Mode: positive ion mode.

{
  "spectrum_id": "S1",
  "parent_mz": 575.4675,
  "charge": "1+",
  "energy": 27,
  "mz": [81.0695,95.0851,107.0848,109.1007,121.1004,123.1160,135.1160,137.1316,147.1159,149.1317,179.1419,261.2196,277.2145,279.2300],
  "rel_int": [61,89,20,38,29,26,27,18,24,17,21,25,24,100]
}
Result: Tentative composition C36H63O5+. Elutes at 449 s.
Assigned peaks: 81.0695 = C6H9+ | 95.0851 = C7H11+ | 107.0848 = C8H11+ | 109.1007 = C8H13+ | 121.1004 = C9H13+ | 123.1160 = C9H15+ | 135.1160 = C10H15+ | 137.1316 = C10H17+ | 147.1159 = C11H15+ | 149.1317 = C11H17+ | 179.1419 = C12H19O+ | 261.2196 = C18H29O+ | 277.2145 = C18H29O2+ | 279.2300 = C18H31O2+

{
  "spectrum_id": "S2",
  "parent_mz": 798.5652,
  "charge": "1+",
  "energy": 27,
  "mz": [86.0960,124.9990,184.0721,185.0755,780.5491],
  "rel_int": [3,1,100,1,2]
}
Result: [M+H]+ of PC 36:4;O, C44H80NO9P. Elutes at 480 s.
Assigned peaks: 184.0721 = C5H15NO4P+

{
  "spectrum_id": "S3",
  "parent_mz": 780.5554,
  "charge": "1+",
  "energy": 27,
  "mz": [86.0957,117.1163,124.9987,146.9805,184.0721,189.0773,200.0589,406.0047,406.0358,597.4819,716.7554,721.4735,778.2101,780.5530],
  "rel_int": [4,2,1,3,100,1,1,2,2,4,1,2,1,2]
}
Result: Ion C44H79NO8P+, likely [M+H]+ of C44H78NO8P; structure open. Likely class: Glycerophospholipids. Elutes at 447 s.
Assigned peaks: 86.0957 = C5H12N+ | 184.0721 = C5H15NO4P+ | 597.4819 = C32H70O7P+ (loss of C12H9NO) | 780.5530 = C44H79NO8P+ (precursor)

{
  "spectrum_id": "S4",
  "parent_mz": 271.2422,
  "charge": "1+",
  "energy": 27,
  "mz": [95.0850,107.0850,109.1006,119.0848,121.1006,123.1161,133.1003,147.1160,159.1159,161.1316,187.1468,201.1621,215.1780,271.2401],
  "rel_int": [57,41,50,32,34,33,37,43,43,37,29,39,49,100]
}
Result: The ion is C20H31+. Elutes at 432 s.
Assigned peaks: 95.0850 = C7H11+ (loss of C13H20) | 107.0850 = C8H11+ (loss of C12H20) | 109.1006 = C8H13+ (loss of C12H18) | 119.0848 = C9H11+ (loss of C11H20) | 121.1006 = C9H13+ (loss of C11H18) | 123.1161 = C9H15+ (loss of C11H16) | 133.1003 = C10H13+ (loss of C10H18) | 147.1160 = C11H15+ (loss of C9H16) | 159.1159 = C12H15+ (loss of C8H16) | 161.1316 = C12H17+ (loss of C8H14) | 187.1468 = C14H19+ (loss of C6H12) | 201.1621 = C15H21+ (loss of C5H10) | 215.1780 = C16H23+ (loss of C4H8) | 271.2401 = C20H31+ (precursor)

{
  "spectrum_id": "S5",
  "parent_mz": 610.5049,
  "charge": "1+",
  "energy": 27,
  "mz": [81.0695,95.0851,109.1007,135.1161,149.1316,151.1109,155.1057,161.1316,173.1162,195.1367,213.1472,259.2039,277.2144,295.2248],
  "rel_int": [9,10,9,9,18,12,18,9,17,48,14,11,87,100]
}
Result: Ion C36H68NO6+, likely [M+NH4]+ of C36H64O6; structure open. Elutes at 508 s.
Assigned peaks: 81.0695 = C6H9+ | 95.0851 = C7H11+ | 109.1007 = C8H13+ | 135.1161 = C10H15+ | 149.1316 = C11H17+ | 151.1109 = C10H15O+ | 155.1057 = C9H15O2+ | 161.1316 = C12H17+ | 173.1162 = C9H17O3+ | 195.1367 = C12H19O2+ | 213.1472 = C12H21O3+ | 259.2039 = C18H27O+ | 277.2144 = C18H29O2+ | 295.2248 = C18H31O3+

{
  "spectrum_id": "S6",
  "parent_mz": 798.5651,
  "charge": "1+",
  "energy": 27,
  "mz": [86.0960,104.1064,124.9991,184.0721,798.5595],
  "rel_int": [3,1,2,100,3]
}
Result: [M+H]+ of PC 36:4;O, C44H80NO9P. Elutes at 526 s.
Assigned peaks: 184.0721 = C5H15NO4P+ | 798.5595 = C44H81NO9P+ (precursor)

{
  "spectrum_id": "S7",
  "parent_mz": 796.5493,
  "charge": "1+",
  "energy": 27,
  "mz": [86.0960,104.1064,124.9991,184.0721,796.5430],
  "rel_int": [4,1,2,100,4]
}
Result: Ion C44H79NO9P+, likely [M+H]+ of C44H78NO9P; structure open. Likely class: Glycerophospholipids. Elutes at 478 s.
Assigned peaks: 184.0721 = C5H15NO4P+ | 796.5430 = C44H79NO9P+ (precursor)

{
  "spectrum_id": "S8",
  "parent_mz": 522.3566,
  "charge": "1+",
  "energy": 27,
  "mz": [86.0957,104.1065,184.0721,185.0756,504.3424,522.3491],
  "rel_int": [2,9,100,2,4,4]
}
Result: Lipid: LPC 18:1 (C26H52NO7P, [M+H]+). Elutes at 370 s.
Assigned peaks: 104.1065 = C5H14NO+ | 184.0721 = C5H15NO4P+ | 504.3424 = C26H51NO6P+ (loss of H2O) | 522.3491 = C26H53NO7P+ (precursor)

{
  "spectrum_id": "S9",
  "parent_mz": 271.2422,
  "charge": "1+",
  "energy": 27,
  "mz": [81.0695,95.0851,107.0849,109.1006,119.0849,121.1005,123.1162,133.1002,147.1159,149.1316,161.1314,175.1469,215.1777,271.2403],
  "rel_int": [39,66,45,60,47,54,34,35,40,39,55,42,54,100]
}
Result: The ion is C20H31+. Elutes at 357 s.
Assigned peaks: 81.0695 = C6H9+ (loss of C14H22) | 95.0851 = C7H11+ (loss of C13H20) | 107.0849 = C8H11+ (loss of C12H20) | 109.1006 = C8H13+ (loss of C12H18) | 119.0849 = C9H11+ (loss of C11H20) | 121.1005 = C9H13+ (loss of C11H18) | 123.1162 = C9H15+ (loss of C11H16) | 133.1002 = C10H13+ (loss of C10H18) | 147.1159 = C11H15+ (loss of C9H16) | 149.1316 = C11H17+ (loss of C9H14) | 161.1314 = C12H17+ (loss of C8H14) | 175.1469 = C13H19+ (loss of C7H12) | 215.1777 = C16H23+ (loss of C4H8) | 271.2403 = C20H31+ (precursor)

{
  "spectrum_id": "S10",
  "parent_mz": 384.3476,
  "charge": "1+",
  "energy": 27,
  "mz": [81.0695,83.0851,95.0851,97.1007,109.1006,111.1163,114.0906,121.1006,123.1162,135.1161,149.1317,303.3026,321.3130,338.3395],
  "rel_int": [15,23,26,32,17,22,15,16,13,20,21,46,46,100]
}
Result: Ion C23H46NO3+, likely [M+H]+ of C23H45NO3; structure open. Elutes at 373 s.
Ranked candidates for C23H45NO3 [M+H]+: 0.13 23-amino-23-oxotricosanoic acid, NC(=O)CCCCCCCCCCCCCCCCCCCCCC(=O)O | 0.87 not listed
Assigned peaks: 81.0695 = C6H9+ | 83.0851 = C6H11+ | 95.0851 = C7H11+ | 97.1007 = C7H13+ | 109.1006 = C8H13+ | 111.1163 = C8H15+ | 114.0906 = C6H12NO+ | 121.1006 = C9H13+ | 123.1162 = C9H15+ | 135.1161 = C10H15+ | 149.1317 = C11H17+ | 303.3026 = C22H39+ (loss of CH7NO3) | 321.3130 = C22H41O+ (loss of CH5NO2) | 338.3395 = C22H44NO+ (loss of CH2O2)

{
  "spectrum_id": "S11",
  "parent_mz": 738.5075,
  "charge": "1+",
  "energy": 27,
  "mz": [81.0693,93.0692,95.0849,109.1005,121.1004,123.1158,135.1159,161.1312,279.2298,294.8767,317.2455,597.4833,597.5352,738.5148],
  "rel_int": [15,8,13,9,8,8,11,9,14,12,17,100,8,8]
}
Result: Lipid: PE 36:5 (C41H72NO8P, [M+H]+). Sum composition; the individual chains are not resolved. Elutes at 476 s.
Assigned peaks: 81.0693 = C6H9+ | 93.0692 = C7H9+ | 95.0849 = C7H11+ | 109.1005 = C8H13+ | 121.1004 = C9H13+ | 123.1158 = C9H15+ | 135.1159 = C10H15+ | 161.1312 = C12H17+ | 279.2298 = C18H31O2+ | 317.2455 = C21H33O2+

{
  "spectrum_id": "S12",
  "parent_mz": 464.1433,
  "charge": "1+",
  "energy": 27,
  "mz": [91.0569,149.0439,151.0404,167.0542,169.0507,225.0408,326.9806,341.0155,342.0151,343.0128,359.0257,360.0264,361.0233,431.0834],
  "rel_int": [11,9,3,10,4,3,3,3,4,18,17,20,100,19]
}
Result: Unassigned. Elutes at 450 s.

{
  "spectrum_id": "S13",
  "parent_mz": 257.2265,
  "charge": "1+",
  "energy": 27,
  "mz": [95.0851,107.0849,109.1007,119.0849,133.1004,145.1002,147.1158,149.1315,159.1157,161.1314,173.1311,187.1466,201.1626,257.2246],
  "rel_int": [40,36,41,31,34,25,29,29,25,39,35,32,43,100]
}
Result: The ion is C19H29+. Elutes at 432 s.
Assigned peaks: 95.0851 = C7H11+ (loss of C12H18) | 107.0849 = C8H11+ (loss of C11H18) | 109.1007 = C8H13+ (loss of C11H16) | 119.0849 = C9H11+ (loss of C10H18) | 133.1004 = C10H13+ (loss of C9H16) | 145.1002 = C11H13+ (loss of C8H16) | 147.1158 = C11H15+ (loss of C8H14) | 149.1315 = C11H17+ (loss of C8H12) | 159.1157 = C12H15+ (loss of C7H14) | 161.1314 = C12H17+ (loss of C7H12) | 173.1311 = C13H17+ (loss of C6H12) | 187.1466 = C14H19+ (loss of C5H10) | 201.1626 = C15H21+ (loss of C4H8) | 257.2246 = C19H29+ (precursor)

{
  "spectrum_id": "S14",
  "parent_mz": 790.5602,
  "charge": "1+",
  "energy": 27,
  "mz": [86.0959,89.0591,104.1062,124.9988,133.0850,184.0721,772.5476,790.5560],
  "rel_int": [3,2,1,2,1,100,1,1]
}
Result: Ion C42H81NO10P+, likely [M+H]+ of C42H80NO10P; structure open. Likely class: Glycerophospholipids. Elutes at 441 s.
Assigned peaks: 184.0721 = C5H15NO4P+ | 790.5560 = C42H81NO10P+ (precursor)

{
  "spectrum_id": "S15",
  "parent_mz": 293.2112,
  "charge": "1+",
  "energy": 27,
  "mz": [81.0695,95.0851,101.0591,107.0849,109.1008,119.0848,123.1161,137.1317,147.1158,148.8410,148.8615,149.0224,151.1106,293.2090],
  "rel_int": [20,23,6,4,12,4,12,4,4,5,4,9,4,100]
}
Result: The ion is C18H29O3+. Elutes at 403 s.
Ranked candidates for C18H28O3 [M+H]+: 0.06 colnelenic acid, CCC=CCC=CC=COC=CCCCCCCC(=O)O | 0.04 etherolenic acid, CCC=CC=COC=CC=CCCCCCCCC(=O)O | 0.04 (4-methoxyphenyl)methyl decanoate, CCCCCCCCCC(=O)OCc1ccc(OC)cc1 | 0.86 not listed
Assigned peaks: 81.0695 = C6H9+ | 95.0851 = C7H11+ (loss of C11H18O3) | 101.0591 = C5H9O2+ (loss of C13H20O) | 107.0849 = C8H11+ (loss of C10H18O3) | 109.1008 = C8H13+ (loss of C10H16O3) | 119.0848 = C9H11+ (loss of C9H18O3) | 123.1161 = C9H15+ (loss of C9H14O3) | 137.1317 = C10H17+ (loss of C8H12O3) | 147.1158 = C11H15+ (loss of C7H14O3) | 151.1106 = C10H15O+ (loss of C8H14O2) | 293.2090 = C18H29O3+ (precursor)

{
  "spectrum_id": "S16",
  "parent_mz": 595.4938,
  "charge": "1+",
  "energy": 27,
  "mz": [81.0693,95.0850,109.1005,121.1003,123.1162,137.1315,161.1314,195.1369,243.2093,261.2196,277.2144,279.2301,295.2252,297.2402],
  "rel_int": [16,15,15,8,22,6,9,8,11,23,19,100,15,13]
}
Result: Tentative composition C36H67O6+. Elutes at 493 s.
Assigned peaks: 81.0693 = C6H9+ | 95.0850 = C7H11+ | 109.1005 = C8H13+ | 121.1003 = C9H13+ | 123.1162 = C9H15+ | 137.1315 = C10H17+ | 161.1314 = C12H17+ | 195.1369 = C12H19O2+ | 243.2093 = C18H27+ | 261.2196 = C18H29O+ | 277.2144 = C18H29O2+ | 279.2301 = C18H31O2+ | 295.2252 = C18H31O3+ | 297.2402 = C18H33O3+

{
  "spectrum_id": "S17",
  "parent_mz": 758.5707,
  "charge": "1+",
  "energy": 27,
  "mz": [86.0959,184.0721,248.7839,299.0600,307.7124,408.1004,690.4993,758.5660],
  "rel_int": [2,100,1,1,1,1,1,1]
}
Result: [M+H]+ of PC 34:2, C42H80NO8P (rule-based lipid annotation). Sum composition; the individual chains are not resolved. Elutes at 415 s.
Assigned peaks: 184.0721 = C5H15NO4P+ | 758.5660 = C42H81NO8P+ (precursor)

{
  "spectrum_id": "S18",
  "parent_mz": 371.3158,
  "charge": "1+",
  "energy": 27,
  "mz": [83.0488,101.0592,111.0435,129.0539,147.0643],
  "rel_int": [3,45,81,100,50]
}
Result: [M+H]+, C22H42O4, CCCCC(CC)COC(=O)CCCCC(=O)OCC(CC)CCCC, Di(2-ethylhexyl) adipate [level 2]. (Lipids and lipid-like molecules / Fatty Acyls). Elutes at 470 s.
Assigned peaks: 83.0488 = C5H7O+ | 101.0592 = C5H9O2+ | 111.0435 = C6H7O2+ | 129.0539 = C6H9O3+ | 147.0643 = C6H11O4+

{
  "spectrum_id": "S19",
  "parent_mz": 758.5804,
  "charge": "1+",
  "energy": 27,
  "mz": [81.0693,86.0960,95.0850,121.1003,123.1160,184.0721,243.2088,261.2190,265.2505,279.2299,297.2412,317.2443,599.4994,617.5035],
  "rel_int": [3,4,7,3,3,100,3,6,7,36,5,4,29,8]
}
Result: No annotation. Elutes at 522 s.

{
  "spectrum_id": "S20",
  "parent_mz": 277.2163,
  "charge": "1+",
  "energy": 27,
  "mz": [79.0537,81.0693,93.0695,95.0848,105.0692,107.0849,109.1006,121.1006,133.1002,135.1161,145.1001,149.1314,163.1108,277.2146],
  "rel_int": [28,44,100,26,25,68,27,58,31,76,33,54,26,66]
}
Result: The ion is C18H29O2+. May be an in-source fragment. Elutes at 527 s.
Assigned peaks: 79.0537 = C6H7+ (loss of C12H22O2) | 81.0693 = C6H9+ (loss of C12H20O2) | 93.0695 = C7H9+ (loss of C11H20O2) | 95.0848 = C7H11+ (loss of C11H18O2) | 105.0692 = C8H9+ (loss of C10H20O2) | 107.0849 = C8H11+ (loss of C10H18O2) | 109.1006 = C8H13+ (loss of C10H16O2) | 121.1006 = C9H13+ (loss of C9H16O2) | 133.1002 = C10H13+ (loss of C8H16O2) | 135.1161 = C10H15+ (loss of C8H14O2) | 145.1001 = C11H13+ (loss of C7H16O2) | 149.1314 = C11H17+ (loss of C7H12O2) | 163.1108 = C11H15O+ (loss of C7H14O) | 277.2146 = C18H29O2+ (precursor)

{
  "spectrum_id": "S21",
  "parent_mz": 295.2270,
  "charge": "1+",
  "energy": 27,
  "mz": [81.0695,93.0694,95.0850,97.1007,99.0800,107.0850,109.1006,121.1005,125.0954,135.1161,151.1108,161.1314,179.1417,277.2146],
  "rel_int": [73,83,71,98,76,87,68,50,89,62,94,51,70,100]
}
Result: The ion is C18H31O3+. Elutes at 522 s.
Assigned peaks: 81.0695 = C6H9+ | 93.0694 = C7H9+ | 95.0850 = C7H11+ | 97.1007 = C7H13+ (loss of C11H18O3) | 99.0800 = C6H11O+ (loss of C12H20O2) | 107.0850 = C8H11+ (loss of C10H20O3) | 109.1006 = C8H13+ (loss of C10H18O3) | 121.1005 = C9H13+ (loss of C9H18O3) | 125.0954 = C8H13O+ (loss of C10H18O2) | 135.1161 = C10H15+ (loss of C8H16O3) | 151.1108 = C10H15O+ (loss of C8H16O2) | 161.1314 = C12H17+ (loss of C6H14O3) | 179.1417 = C12H19O+ (loss of C6H12O2) | 277.2146 = C18H29O2+ (loss of H2O)

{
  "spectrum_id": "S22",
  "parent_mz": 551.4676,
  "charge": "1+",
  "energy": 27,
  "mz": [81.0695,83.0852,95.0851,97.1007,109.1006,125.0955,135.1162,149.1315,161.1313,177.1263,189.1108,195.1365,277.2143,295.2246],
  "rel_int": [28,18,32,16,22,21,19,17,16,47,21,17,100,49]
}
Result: Tentative composition C34H63O5+. Elutes at 518 s.
Assigned peaks: 81.0695 = C6H9+ | 83.0852 = C6H11+ | 95.0851 = C7H11+ | 97.1007 = C7H13+ | 109.1006 = C8H13+ | 125.0955 = C8H13O+ | 135.1162 = C10H15+ | 149.1315 = C11H17+ | 161.1313 = C12H17+ | 177.1263 = C12H17O+ | 189.1108 = C9H17O4+ | 195.1365 = C12H19O2+ | 277.2143 = C18H29O2+ | 295.2246 = C18H31O3+

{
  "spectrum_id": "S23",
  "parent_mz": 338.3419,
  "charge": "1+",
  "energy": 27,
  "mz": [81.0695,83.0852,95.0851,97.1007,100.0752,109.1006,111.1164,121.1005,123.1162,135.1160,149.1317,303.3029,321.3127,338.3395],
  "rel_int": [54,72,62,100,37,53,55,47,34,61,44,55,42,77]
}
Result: The ion is C22H44NO+. Likely class: Fatty Acyls. May be an in-source fragment. Elutes at 371 s.
Assigned peaks: 81.0695 = C6H9+ | 83.0852 = C6H11+ | 95.0851 = C7H11+ | 97.1007 = C7H13+ | 100.0752 = C5H10NO+ | 109.1006 = C8H13+ | 111.1164 = C8H15+ | 121.1005 = C9H13+ | 123.1162 = C9H15+ | 135.1160 = C10H15+ | 149.1317 = C11H17+ (loss of C11H27NO) | 303.3029 = C22H39+ (loss of H2O + NH3) | 321.3127 = C22H41O+ (loss of NH3) | 338.3395 = C22H44NO+ (precursor)

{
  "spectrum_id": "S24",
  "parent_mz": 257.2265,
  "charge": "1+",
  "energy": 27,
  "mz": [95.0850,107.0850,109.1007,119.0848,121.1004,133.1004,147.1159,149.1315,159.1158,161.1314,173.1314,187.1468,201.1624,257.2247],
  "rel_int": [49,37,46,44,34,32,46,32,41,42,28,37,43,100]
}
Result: The ion is C19H29+. Elutes at 355 s.
Assigned peaks: 95.0850 = C7H11+ (loss of C12H18) | 107.0850 = C8H11+ (loss of C11H18) | 109.1007 = C8H13+ (loss of C11H16) | 119.0848 = C9H11+ (loss of C10H18) | 121.1004 = C9H13+ (loss of C10H16) | 133.1004 = C10H13+ (loss of C9H16) | 147.1159 = C11H15+ (loss of C8H14) | 149.1315 = C11H17+ (loss of C8H12) | 159.1158 = C12H15+ (loss of C7H14) | 161.1314 = C12H17+ (loss of C7H12) | 173.1314 = C13H17+ (loss of C6H12) | 187.1468 = C14H19+ (loss of C5H10) | 201.1624 = C15H21+ (loss of C4H8) | 257.2247 = C19H29+ (precursor)

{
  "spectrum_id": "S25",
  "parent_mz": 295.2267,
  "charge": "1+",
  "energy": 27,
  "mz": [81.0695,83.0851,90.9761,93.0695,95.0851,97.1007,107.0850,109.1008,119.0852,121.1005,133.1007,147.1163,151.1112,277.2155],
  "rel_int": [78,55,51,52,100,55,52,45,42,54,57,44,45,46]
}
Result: The ion is C18H31O3+. Elutes at 483 s.
Assigned peaks: 81.0695 = C6H9+ | 83.0851 = C6H11+ | 93.0695 = C7H9+ | 95.0851 = C7H11+ | 97.1007 = C7H13+ (loss of C11H18O3) | 107.0850 = C8H11+ (loss of C10H20O3) | 109.1008 = C8H13+ (loss of C10H18O3) | 119.0852 = C9H11+ (loss of C9H20O3) | 121.1005 = C9H13+ (loss of C9H18O3) | 133.1007 = C10H13+ (loss of C8H18O3) | 147.1163 = C11H15+ (loss of C7H16O3) | 151.1112 = C10H15O+ (loss of C8H16O2) | 277.2155 = C18H29O2+ (loss of H2O)

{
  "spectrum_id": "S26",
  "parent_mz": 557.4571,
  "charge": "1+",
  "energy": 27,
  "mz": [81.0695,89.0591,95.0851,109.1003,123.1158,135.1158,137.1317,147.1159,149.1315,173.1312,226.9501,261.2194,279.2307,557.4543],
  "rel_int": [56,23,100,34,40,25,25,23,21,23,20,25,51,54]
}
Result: The ion is C36H61O4+. Likely class: Fatty Acyls. Elutes at 415 s.
Assigned peaks: 81.0695 = C6H9+ | 95.0851 = C7H11+ | 109.1003 = C8H13+ | 123.1158 = C9H15+ | 135.1158 = C10H15+ | 137.1317 = C10H17+ | 147.1159 = C11H15+ | 149.1315 = C11H17+ | 173.1312 = C13H17+ | 261.2194 = C18H29O+ | 279.2307 = C18H31O2+ | 557.4543 = C36H61O4+ (precursor)

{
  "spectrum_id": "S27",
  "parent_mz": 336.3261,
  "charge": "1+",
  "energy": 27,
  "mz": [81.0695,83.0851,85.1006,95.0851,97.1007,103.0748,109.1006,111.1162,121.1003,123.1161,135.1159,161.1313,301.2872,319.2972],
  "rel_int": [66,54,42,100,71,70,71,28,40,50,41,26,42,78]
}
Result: Ion C22H42NO+, likely [M+H]+ of C22H41NO; structure open. Elutes at 450 s.
Assigned peaks: 81.0695 = C6H9+ | 83.0851 = C6H11+ | 85.1006 = C6H13+ | 95.0851 = C7H11+ | 97.1007 = C7H13+ | 109.1006 = C8H13+ | 111.1162 = C8H15+ | 121.1003 = C9H13+ | 123.1161 = C9H15+ | 135.1159 = C10H15+ | 161.1313 = C12H17+ (loss of C10H25NO) | 301.2872 = C22H37+ (loss of H2O + NH3) | 319.2972 = C22H39O+ (loss of NH3)

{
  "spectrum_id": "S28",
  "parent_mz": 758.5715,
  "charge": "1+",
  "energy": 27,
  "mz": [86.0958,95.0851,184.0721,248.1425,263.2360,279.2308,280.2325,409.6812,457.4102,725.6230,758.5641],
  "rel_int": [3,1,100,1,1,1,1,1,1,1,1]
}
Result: PC 34:2, C42H80NO8P, [M+H]+; phosphatidylcholine by its class-specific fragments. Elutes at 442 s.
Assigned peaks: 184.0721 = C5H15NO4P+ | 758.5641 = C42H81NO8P+ (precursor)

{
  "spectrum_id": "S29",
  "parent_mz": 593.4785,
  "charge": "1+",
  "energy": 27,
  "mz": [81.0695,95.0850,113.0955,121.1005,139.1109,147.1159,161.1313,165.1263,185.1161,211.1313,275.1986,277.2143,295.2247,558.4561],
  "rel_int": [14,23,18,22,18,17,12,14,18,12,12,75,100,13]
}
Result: Tentative composition C36H65O6+. Another ion of the same compound would help confirm this. Elutes at 507 s.
Assigned peaks: 81.0695 = C6H9+ | 95.0850 = C7H11+ | 113.0955 = C7H13O+ | 121.1005 = C9H13+ | 139.1109 = C9H15O+ | 147.1159 = C11H15+ | 161.1313 = C12H17+ | 165.1263 = C11H17O+ | 185.1161 = C10H17O3+ | 211.1313 = C12H19O3+ | 275.1986 = C18H27O2+ | 277.2143 = C18H29O2+ | 295.2247 = C18H31O3+

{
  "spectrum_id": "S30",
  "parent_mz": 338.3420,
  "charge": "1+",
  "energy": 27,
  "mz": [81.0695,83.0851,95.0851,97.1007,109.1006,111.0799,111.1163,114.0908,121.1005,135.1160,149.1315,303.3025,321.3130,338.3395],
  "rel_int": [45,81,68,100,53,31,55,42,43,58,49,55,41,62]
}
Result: The ion is C22H44NO+. Likely class: Fatty Acyls. May be an in-source fragment. Elutes at 420 s.
Assigned peaks: 81.0695 = C6H9+ | 83.0851 = C6H11+ | 95.0851 = C7H11+ | 97.1007 = C7H13+ | 109.1006 = C8H13+ | 111.0799 = C7H11O+ | 111.1163 = C8H15+ | 114.0908 = C6H12NO+ | 121.1005 = C9H13+ | 135.1160 = C10H15+ | 149.1315 = C11H17+ (loss of C11H27NO) | 303.3025 = C22H39+ (loss of H2O + NH3) | 321.3130 = C22H41O+ (loss of NH3) | 338.3395 = C22H44NO+ (precursor)

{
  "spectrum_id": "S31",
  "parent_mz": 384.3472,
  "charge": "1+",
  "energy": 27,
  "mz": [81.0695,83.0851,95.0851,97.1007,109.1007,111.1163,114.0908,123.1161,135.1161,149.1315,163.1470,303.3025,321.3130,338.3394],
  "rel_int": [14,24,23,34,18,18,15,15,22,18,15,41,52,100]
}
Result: Ion C23H46NO3+, likely [M+H]+ of C23H45NO3; structure open. Elutes at 422 s.
Ranked candidates for C23H45NO3 [M+H]+: 0.13 23-amino-23-oxotricosanoic acid, NC(=O)CCCCCCCCCCCCCCCCCCCCCC(=O)O | 0.87 not listed
Assigned peaks: 81.0695 = C6H9+ | 83.0851 = C6H11+ | 95.0851 = C7H11+ | 97.1007 = C7H13+ | 109.1007 = C8H13+ | 111.1163 = C8H15+ | 114.0908 = C6H12NO+ | 123.1161 = C9H15+ | 135.1161 = C10H15+ | 149.1315 = C11H17+ | 163.1470 = C12H19+ | 303.3025 = C22H39+ (loss of CH7NO3) | 321.3130 = C22H41O+ (loss of CH5NO2) | 338.3394 = C22H44NO+ (loss of CH2O2)

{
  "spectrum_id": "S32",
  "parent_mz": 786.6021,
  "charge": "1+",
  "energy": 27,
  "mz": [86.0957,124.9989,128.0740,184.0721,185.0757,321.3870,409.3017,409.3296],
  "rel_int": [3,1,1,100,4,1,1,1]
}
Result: Level 3: PC 36:2 | C44H84NO8P | [M+H]+. Elutes at 504 s.
Assigned peaks: 184.0721 = C5H15NO4P+

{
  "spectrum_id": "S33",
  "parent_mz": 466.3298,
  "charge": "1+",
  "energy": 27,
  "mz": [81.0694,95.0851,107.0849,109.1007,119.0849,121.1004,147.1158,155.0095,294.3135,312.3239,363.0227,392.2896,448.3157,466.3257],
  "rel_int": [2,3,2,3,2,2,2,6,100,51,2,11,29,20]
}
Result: Ion C23H49NO6P+, likely [M+H]+ of C23H48NO6P; structure open. Likely class: Glycerophospholipids. Elutes at 357 s.
Assigned peaks: 155.0095 = C3H8O5P+ | 294.3135 = C20H40N+ (loss of C3H9O6P) | 312.3239 = C20H42NO+ (loss of C3H7O5P) | 392.2896 = C20H43NO4P+ (loss of C3H6O2) | 448.3157 = C23H47NO5P+ (loss of H2O) | 466.3257 = C23H49NO6P+ (precursor)

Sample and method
Source: Helicoverpa armigera
Acquired on: Thermo Fusion Tribrid Orbitrap
This injection: medium: artificial diet; method: positive mode; material: whole larvae; treatment: artificial diet (control); time: mid response (12-24 h); sample source: Mid
Study: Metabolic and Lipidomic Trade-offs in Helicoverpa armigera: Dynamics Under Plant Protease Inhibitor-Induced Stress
